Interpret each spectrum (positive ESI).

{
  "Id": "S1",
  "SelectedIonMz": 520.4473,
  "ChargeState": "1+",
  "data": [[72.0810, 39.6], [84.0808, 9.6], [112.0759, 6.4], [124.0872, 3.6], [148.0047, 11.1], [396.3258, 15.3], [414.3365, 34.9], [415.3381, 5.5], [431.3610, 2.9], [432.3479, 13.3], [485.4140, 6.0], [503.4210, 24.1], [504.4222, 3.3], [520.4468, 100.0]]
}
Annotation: Ion C31H58N3O3+, likely [M+H]+ of C31H57N3O3; structure open. Likely class: Steroids and steroid derivatives. Estimated probability 0.95. It comes off at 4.1 min.
Peak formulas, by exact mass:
520.4468 = C31H58N3O3+ (precursor)
503.4210 = C31H55N2O3+
432.3479 = C27H46NO3+
124.0872 = C6H10N3+
112.0759 = C6H10NO+
84.0808 = C5H10N+
72.0810 = C4H10N+
Chance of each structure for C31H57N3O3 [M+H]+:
CC(CCC(=O)NCCCNCCCCN)C1CCC2C3CC(O)C4CC(O)CCC4(C)C3CCC12C (in silico): 0.07
CC(CCC(=O)NCCCCNCCCN)C1CCC2C3CCC4CC(O)CCC4(C)C3CC(O)C12C (in silico): 0.05
not listed: 0.88

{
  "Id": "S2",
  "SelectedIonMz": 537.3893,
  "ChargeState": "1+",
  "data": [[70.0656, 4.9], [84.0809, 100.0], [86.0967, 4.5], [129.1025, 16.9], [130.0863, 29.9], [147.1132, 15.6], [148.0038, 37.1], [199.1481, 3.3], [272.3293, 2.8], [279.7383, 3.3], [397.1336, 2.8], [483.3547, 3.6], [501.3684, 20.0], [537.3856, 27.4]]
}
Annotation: Ion C30H53N2O6+, likely [M+H]+ of C30H52N2O6; structure open. Likely class: Steroids and steroid derivatives. Estimated probability 0.94. It comes off at 3.7 min.
Peak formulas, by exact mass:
537.3856 = C30H53N2O6+ (precursor)
501.3684 = C30H49N2O4+
147.1132 = C6H15N2O2+
130.0863 = C6H12NO2+
129.1025 = C6H13N2O+
86.0967 = C5H12N+
84.0809 = C5H10N+
70.0656 = C4H8N+
Chance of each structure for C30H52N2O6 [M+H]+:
Lys-bMCA, CC(CCC(=O)NC(CCCCN)C(=O)O)C1CCC2C3C(O)C(O)C4CC(O)CCC4(C)C3CCC12C (in silico): 0.07
Lys-CA, CC(CCC(=O)NC(CCCCN)C(=O)O)C1CCC2C3C(O)CC4CC(O)CCC4(C)C3CC(O)C12C: 0.05
not listed: 0.88

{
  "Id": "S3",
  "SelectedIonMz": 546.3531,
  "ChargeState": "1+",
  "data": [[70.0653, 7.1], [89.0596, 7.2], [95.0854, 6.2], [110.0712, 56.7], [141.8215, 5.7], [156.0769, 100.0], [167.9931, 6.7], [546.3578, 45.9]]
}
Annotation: Ion formula C30H48N3O6+; adduct and structure open. Likely class: Steroids and steroid derivatives. Estimated probability 0.98. It comes off at 4.0 min.
Peak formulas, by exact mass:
546.3578 = C30H48N3O6+ (precursor)
156.0769 = C6H10N3O2+
110.0712 = C5H8N3+
95.0854 = C7H11+
70.0653 = C4H8N+

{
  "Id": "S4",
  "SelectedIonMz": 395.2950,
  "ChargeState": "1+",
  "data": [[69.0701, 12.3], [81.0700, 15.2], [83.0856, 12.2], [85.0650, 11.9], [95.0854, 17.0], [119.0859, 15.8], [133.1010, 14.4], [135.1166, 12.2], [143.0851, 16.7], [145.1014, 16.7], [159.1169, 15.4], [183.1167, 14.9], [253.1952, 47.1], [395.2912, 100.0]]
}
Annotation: No annotation. It comes off at 5.5 min.

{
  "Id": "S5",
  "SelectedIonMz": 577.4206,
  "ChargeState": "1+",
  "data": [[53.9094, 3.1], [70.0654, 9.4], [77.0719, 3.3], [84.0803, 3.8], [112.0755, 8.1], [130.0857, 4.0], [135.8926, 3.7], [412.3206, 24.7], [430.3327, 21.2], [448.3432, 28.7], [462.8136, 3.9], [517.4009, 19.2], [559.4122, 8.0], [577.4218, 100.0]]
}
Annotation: Best ion formula, uncertain: C33H57N2O6+. Estimated probability 0.79. It comes off at 4.2 min.
Peak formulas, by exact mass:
577.4218 = C33H57N2O6+ (precursor)
559.4122 = C33H55N2O5+
517.4009 = C31H53N2O4+
448.3432 = C27H46NO4+
430.3327 = C27H44NO3+
412.3206 = C27H42NO2+
130.0857 = C6H12NO2+
112.0755 = C6H10NO+
84.0803 = C5H10N+
70.0654 = C4H8N+

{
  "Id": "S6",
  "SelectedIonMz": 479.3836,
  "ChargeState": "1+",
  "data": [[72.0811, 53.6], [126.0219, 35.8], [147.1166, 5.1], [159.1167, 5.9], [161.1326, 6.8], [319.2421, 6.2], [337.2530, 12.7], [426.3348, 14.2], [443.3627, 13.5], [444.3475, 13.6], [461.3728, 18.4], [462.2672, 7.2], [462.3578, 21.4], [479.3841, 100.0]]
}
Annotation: Ion C28H51N2O4+, likely [M+H]+ of C28H50N2O4; structure open. Likely class: Steroids and steroid derivatives. Estimated probability 0.93. It comes off at 3.7 min.
Peak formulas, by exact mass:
479.3841 = C28H51N2O4+ (precursor)
462.3578 = C28H48NO4+
461.3728 = C28H49N2O3+
444.3475 = C28H46NO3+
443.3627 = C28H47N2O2+
426.3348 = C28H44NO2+
161.1326 = C12H17+
159.1167 = C12H15+
147.1166 = C11H15+
72.0811 = C4H10N+
Chance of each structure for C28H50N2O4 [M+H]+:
CC(CCC(=O)NCCCCN)C1CCC2C3C(O)C(O)C4CC(O)CCC4(C)C3CCC12C (in silico): 0.17
Putrescine-CA, CC(CCC(=O)NCCCCN)C1CCC2C3C(O)CC4CC(O)CCC4(C)C3CC(O)C12C: 0.04
not listed: 0.79

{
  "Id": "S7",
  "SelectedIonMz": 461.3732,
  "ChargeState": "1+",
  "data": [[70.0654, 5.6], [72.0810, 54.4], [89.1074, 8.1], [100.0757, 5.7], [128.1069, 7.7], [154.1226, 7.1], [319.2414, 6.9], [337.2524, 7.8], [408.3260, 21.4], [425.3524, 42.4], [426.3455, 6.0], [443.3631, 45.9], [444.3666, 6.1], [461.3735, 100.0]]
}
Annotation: Putrescine-CA, CC(CCC(=O)NCCCCN)C1CCC2C3C(O)CC4CC(O)CCC4(C)C3CC(O)C12C or a close isomer (C28H50N2O4, [M+H-H2O]+). Likely class: Steroids and steroid derivatives. Estimated probability 0.91. It comes off at 3.9 min.
Peak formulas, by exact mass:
461.3735 = C28H49N2O3+ (precursor)
443.3631 = C28H47N2O2+
425.3524 = C28H45N2O+
408.3260 = C28H42NO+
154.1226 = C9H16NO+
128.1069 = C7H14NO+
100.0757 = C5H10NO+
89.1074 = C4H13N2+
72.0810 = C4H10N+
70.0654 = C4H8N+
Chance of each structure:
Putrescine-CA, CC(CCC(=O)NCCCCN)C1CCC2C3C(O)CC4CC(O)CCC4(C)C3CC(O)C12C as [M+H-H2O]+: 0.41
CC(CCC(=O)NCCCCN)C1CCC2C3CCC4CC(=O)CCC4(C)C3CC(O)C12C as [M+H]+ (in silico): 0.03
not listed: 0.56

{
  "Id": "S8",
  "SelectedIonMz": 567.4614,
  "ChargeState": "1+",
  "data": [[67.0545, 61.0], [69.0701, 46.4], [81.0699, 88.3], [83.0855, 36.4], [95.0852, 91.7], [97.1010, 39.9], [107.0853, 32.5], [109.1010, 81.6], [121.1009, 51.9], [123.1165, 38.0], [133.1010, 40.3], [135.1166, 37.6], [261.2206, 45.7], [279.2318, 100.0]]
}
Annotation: Best ion formula, uncertain: C34H63O6+. Estimated probability 0.53. It comes off at 7.2 min.
Peak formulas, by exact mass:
279.2318 = C18H31O2+
261.2206 = C18H29O+
135.1166 = C10H15+
133.1010 = C10H13+
123.1165 = C9H15+
121.1009 = C9H13+
109.1010 = C8H13+
107.0853 = C8H11+
97.1010 = C7H13+
95.0852 = C7H11+
83.0855 = C6H11+
81.0699 = C6H9+
69.0701 = C5H9+
67.0545 = C5H7+

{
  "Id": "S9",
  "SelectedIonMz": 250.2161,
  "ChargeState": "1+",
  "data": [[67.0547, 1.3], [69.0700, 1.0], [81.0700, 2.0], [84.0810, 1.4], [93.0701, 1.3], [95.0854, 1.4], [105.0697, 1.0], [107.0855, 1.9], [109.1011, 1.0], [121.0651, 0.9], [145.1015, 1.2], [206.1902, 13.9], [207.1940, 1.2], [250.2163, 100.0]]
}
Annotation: Ion formula C16H28NO+; adduct and structure open. Estimated probability 0.99. It comes off at 3.9 min.
Peak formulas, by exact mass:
250.2163 = C16H28NO+ (precursor)
206.1902 = C14H24N+
121.0651 = C8H9O+
109.1011 = C8H13+
107.0855 = C8H11+
105.0697 = C8H9+
95.0854 = C7H11+
93.0701 = C7H9+
84.0810 = C5H10N+
81.0700 = C6H9+
69.0700 = C5H9+
67.0547 = C5H7+

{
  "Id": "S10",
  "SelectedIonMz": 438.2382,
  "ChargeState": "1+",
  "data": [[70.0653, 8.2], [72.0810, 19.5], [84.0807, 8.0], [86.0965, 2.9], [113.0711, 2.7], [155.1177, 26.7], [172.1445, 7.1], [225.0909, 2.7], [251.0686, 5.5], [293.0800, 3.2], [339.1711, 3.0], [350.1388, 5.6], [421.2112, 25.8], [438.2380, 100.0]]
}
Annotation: [M+H]+ of C25H31N3O4. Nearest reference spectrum Lunarine, C1CC23C=CC(=O)NCCCCNCCCNC(=O)C=Cc4ccc(c2c4)OC3CC1=O; the fit is partial, so an isomer is as likely. Belongs to Organoheterocyclic compounds / Coumarans. It comes off at 2.8 min.
Peak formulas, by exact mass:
438.2380 = C25H32N3O4+ (precursor)
421.2112 = C25H29N2O4+
350.1388 = C21H20NO4+
339.1711 = C20H23N2O3+
293.0800 = C18H13O4+
251.0686 = C14H9N3O2+•
225.0909 = C15H13O2+
172.1445 = C8H18N3O+
155.1177 = C8H15N2O+
113.0711 = C5H9N2O+
84.0807 = C5H10N+
72.0810 = C4H10N+
70.0653 = C4H8N+

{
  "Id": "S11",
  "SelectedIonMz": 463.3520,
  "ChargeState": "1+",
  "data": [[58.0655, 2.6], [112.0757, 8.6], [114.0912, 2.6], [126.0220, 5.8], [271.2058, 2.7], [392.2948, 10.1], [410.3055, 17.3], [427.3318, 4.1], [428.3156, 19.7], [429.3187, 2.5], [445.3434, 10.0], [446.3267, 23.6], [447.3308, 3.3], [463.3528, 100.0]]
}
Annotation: Ion formula C27H47N2O4+; adduct and structure open. Likely class: Steroids and steroid derivatives. Estimated probability 1.00. It comes off at 3.8 min.
Peak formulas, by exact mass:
463.3528 = C27H47N2O4+ (precursor)
446.3267 = C27H44NO4+
445.3434 = C27H45N2O3+
428.3156 = C27H42NO3+
427.3318 = C27H43N2O2+
410.3055 = C27H40NO2+
392.2948 = C27H38NO+
271.2058 = C19H27O+
114.0912 = C6H12NO+
112.0757 = C6H10NO+
58.0655 = C3H8N+
Chance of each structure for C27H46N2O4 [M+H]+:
CC(CCC(=O)NCCCN)C1CCC2C3C(=O)CC4CC(O)CCC4(C)C3CC(O)C12C (in silico): 0.13
CC(CCC(=O)NCCCN)C1CCC2C3C(=O)C(O)C4CC(O)CCC4(C)C3CCC12C (in silico): 0.03
not listed: 0.84

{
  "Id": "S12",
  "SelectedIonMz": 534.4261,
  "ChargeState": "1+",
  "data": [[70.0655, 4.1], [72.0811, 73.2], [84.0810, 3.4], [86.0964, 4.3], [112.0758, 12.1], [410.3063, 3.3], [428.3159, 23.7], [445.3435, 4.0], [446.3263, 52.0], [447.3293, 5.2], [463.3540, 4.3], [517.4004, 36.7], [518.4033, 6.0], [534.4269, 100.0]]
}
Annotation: Level 3: related to the [M+H]+ ion of a known compound, CC(CCC(=O)NCCCNCCCCN)C1CCC2C3C(O)CC4CC(O)CCC4(C)C3CCC12C, with +O -H2 (+13.9793 Da). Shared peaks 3, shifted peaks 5. Ion C31H56N3O4+, neutral C31H55N3O4. Most simply CH2 oxidized to a carbonyl, position undetermined. Treat the relationship as a lead only. It comes off at 3.5 min.
Peak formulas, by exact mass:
534.4269 = C31H56N3O4+ (precursor)
517.4004 = C31H53N2O4+
446.3263 = C27H44NO4+
445.3435 = C27H45N2O3+
112.0758 = C6H10NO+
84.0810 = C5H10N+
72.0811 = C4H10N+

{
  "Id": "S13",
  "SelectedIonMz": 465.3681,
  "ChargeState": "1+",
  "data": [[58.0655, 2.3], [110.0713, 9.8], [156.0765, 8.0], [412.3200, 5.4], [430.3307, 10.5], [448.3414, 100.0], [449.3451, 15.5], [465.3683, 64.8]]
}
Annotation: Best ion formula, uncertain: C27H49N2O4+. Likely class: Steroids and steroid derivatives. Estimated probability 0.83. It comes off at 3.6 min.
Peak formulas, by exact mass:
465.3683 = C27H49N2O4+ (precursor)
448.3414 = C27H46NO4+
430.3307 = C27H44NO3+
412.3200 = C27H42NO2+

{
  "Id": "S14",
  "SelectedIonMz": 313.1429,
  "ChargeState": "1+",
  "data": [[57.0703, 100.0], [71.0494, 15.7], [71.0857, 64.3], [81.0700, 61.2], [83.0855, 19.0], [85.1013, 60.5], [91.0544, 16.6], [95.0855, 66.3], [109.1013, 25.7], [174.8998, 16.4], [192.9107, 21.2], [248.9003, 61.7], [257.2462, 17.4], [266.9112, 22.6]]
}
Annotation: Ion formula C19H21O4+; adduct and structure open. Estimated probability 1.00. It comes off at 6.7 min.
Peak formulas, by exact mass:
109.1013 = C8H13+
95.0855 = C7H11+
91.0544 = C7H7+
85.1013 = C6H13+
83.0855 = C6H11+
81.0700 = C6H9+
71.0857 = C5H11+
71.0494 = C4H7O+
57.0703 = C4H9+

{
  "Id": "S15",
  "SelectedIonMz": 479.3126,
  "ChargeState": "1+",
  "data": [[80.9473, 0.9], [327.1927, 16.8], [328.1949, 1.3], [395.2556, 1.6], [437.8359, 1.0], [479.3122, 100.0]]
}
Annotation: Ion formula C29H44NaO4+; adduct and structure open. Another ion of the same compound would help confirm this. Estimated probability 0.91. It comes off at 7.4 min.
Peak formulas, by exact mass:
479.3122 = C29H44NaO4+ (precursor)
395.2556 = C24H36NaO3+
327.1927 = C19H28NaO3+

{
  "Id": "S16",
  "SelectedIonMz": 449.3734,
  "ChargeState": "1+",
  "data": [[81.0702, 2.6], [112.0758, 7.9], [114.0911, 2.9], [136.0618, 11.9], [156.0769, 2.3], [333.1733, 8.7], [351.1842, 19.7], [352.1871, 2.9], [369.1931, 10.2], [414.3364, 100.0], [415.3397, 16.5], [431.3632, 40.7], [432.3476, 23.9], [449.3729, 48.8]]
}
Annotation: Ion C27H49N2O3+, likely [M+H]+ of C27H48N2O3; structure open. Likely class: Steroids and steroid derivatives. Estimated probability 0.92. It comes off at 4.1 min.
Peak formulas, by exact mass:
449.3729 = C27H49N2O3+ (precursor)
432.3476 = C27H46NO3+
431.3632 = C27H47N2O2+
414.3364 = C27H44NO2+
112.0758 = C6H10NO+
Chance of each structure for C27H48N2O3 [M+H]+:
CC(CCC(=O)NCCCN)C1CCC2C3CC(O)C4CC(O)CCC4(C)C3CCC12C (in silico): 0.11
CC(CCC(=O)NCCCN)C1CCC2C3CCC4CC(O)CCC4(C)C3CC(O)C12C (in silico): 0.09
not listed: 0.80

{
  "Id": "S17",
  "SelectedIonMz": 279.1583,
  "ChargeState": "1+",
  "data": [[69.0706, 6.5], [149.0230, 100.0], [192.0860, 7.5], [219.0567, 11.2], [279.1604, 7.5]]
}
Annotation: Ion C16H23O4+, likely [M+H]+ of C16H22O4; structure open. Likely class: Benzene and substituted derivatives. Estimated probability 0.92. It comes off at 9.1 min.
Peak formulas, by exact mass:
279.1604 = C16H23O4+ (precursor)
149.0230 = C8H5O3+
69.0706 = C5H9+
Chance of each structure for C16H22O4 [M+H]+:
Dibutyl phthalate, CCCCOC(=O)c1ccccc1C(=O)OCCCC: 0.30
Diisobutyl phthalate, CC(C)COC(=O)c1ccccc1C(=O)OCC(C)C: 0.05
Octyl hydrogen phthalate, CCCCCCCCOC(=O)c1ccccc1C(=O)O: 0.05
not listed: 0.60

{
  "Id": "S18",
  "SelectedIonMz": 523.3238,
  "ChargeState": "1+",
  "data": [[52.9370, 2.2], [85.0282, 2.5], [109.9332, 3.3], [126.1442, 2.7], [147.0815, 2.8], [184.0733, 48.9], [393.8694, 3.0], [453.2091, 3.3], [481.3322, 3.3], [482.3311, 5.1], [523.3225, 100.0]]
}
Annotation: No annotation. It comes off at 6.8 min.

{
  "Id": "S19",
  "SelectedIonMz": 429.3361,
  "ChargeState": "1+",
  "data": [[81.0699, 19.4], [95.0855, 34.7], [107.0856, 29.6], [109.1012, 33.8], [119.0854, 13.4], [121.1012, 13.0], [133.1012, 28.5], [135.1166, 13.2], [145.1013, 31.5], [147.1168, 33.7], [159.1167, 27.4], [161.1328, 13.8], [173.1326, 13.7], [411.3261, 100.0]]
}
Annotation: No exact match. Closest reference: ChenoDeoxyCholic acid, CC(CCC(=O)O)C1CCC2C3C(O)CC4CC(O)CCC4(C)C3CCC12C ([M+H-H2O]+ 375.2894), shifted by +54.0470 (+C4H6). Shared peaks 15, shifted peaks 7. That gives C28H45O3+. The link is tentative. It comes off at 6.0 min.
Peak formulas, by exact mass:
411.3261 = C28H43O2+
173.1326 = C13H17+
161.1328 = C12H17+
159.1167 = C12H15+
147.1168 = C11H15+
145.1013 = C11H13+
135.1166 = C10H15+
133.1012 = C10H13+
121.1012 = C9H13+
119.0854 = C9H11+
109.1012 = C8H13+
107.0856 = C8H11+
95.0855 = C7H11+
81.0699 = C6H9+

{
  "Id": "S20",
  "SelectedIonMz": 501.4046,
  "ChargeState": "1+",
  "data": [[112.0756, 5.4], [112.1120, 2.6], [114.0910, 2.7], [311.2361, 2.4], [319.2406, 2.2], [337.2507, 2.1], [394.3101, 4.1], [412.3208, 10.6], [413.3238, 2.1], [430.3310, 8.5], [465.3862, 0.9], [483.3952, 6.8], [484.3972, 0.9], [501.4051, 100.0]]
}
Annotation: Ion formula C31H53N2O3+; adduct and structure open. Likely class: Steroids and steroid derivatives. Estimated probability 0.92. It comes off at 4.0 min.
Peak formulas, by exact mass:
501.4051 = C31H53N2O3+ (precursor)
483.3952 = C31H51N2O2+
430.3310 = C27H44NO3+
412.3208 = C27H42NO2+
311.2361 = C22H31O+
114.0910 = C6H12NO+
112.1120 = C7H14N+
112.0756 = C6H10NO+

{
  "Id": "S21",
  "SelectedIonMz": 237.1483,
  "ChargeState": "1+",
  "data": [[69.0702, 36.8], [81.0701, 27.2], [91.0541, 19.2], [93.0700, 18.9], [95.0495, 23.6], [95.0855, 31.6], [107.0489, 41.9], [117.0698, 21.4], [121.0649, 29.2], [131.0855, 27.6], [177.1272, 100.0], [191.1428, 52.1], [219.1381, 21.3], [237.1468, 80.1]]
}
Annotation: No annotation. It comes off at 3.5 min.

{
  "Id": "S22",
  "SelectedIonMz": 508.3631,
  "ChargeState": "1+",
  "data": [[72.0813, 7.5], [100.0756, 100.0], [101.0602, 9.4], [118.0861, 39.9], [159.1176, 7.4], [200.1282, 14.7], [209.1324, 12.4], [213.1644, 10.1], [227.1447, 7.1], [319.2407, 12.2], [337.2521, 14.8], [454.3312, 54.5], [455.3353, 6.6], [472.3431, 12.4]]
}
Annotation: Ion C29H50NO6+, likely [M+H]+ of C29H49NO6; structure open. Likely class: Steroids and steroid derivatives. Estimated probability 0.93. It comes off at 4.7 min.
Peak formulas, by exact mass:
472.3431 = C29H46NO4+
454.3312 = C29H44NO3+
213.1644 = C16H21+
209.1324 = C16H17+
200.1282 = C10H18NO3+
159.1176 = C12H15+
118.0861 = C5H12NO2+
101.0602 = C5H9O2+
100.0756 = C5H10NO+
72.0813 = C4H10N+

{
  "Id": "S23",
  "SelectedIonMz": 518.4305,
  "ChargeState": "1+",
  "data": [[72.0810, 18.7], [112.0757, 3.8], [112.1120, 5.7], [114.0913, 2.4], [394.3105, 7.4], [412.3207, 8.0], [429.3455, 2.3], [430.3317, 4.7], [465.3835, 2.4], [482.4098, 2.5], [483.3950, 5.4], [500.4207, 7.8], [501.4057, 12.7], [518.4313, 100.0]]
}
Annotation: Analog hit: N-acetyl-cadaverine-CDCA | CC(=O)NCCCCCNC(=O)CCC(C)C1CCC2C3C(O)CC4CC(O)CCC4(C)C3CCC12C | [M+NH4]+ | delta -18.0106 | -H2O. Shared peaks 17, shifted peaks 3. That gives C31H56N3O3+. The formula is firmer than the structure. It comes off at 3.7 min.
Peak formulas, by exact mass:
518.4313 = C31H56N3O3+ (precursor)
501.4057 = C31H53N2O3+
483.3950 = C31H51N2O2+
465.3835 = C31H49N2O+
430.3317 = C27H44NO3+
114.0913 = C6H12NO+
112.1120 = C7H14N+
112.0757 = C6H10NO+
72.0810 = C4H10N+

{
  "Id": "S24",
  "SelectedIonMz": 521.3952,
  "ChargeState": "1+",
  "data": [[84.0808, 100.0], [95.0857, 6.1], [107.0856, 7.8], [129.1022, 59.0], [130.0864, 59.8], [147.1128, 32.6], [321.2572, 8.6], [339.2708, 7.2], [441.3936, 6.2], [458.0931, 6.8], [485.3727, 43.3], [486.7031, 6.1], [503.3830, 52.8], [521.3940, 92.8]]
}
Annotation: Ion C30H53N2O5+, likely [M+H]+ of C30H52N2O5; structure open. Likely class: Steroids and steroid derivatives. Estimated probability 0.95. It comes off at 4.5 min.
Peak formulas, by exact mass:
521.3940 = C30H53N2O5+ (precursor)
503.3830 = C30H51N2O4+
485.3727 = C30H49N2O3+
147.1128 = C6H15N2O2+
130.0864 = C6H12NO2+
129.1022 = C6H13N2O+
107.0856 = C8H11+
95.0857 = C7H11+
84.0808 = C5H10N+

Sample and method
Sample origin: Mus musculus
MS platform: Q Exactive
Treatment: BBS (control)
Material: stool
Time: post stress
Strain: C57BL/6N
Extract: methanol-water (1:1)
Method: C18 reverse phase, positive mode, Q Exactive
Sleep: sleep deprivation
Latitude and longitude as deposited: 42.06 N, 87.67 W
Data set: ONR Primary - Stool
Accession: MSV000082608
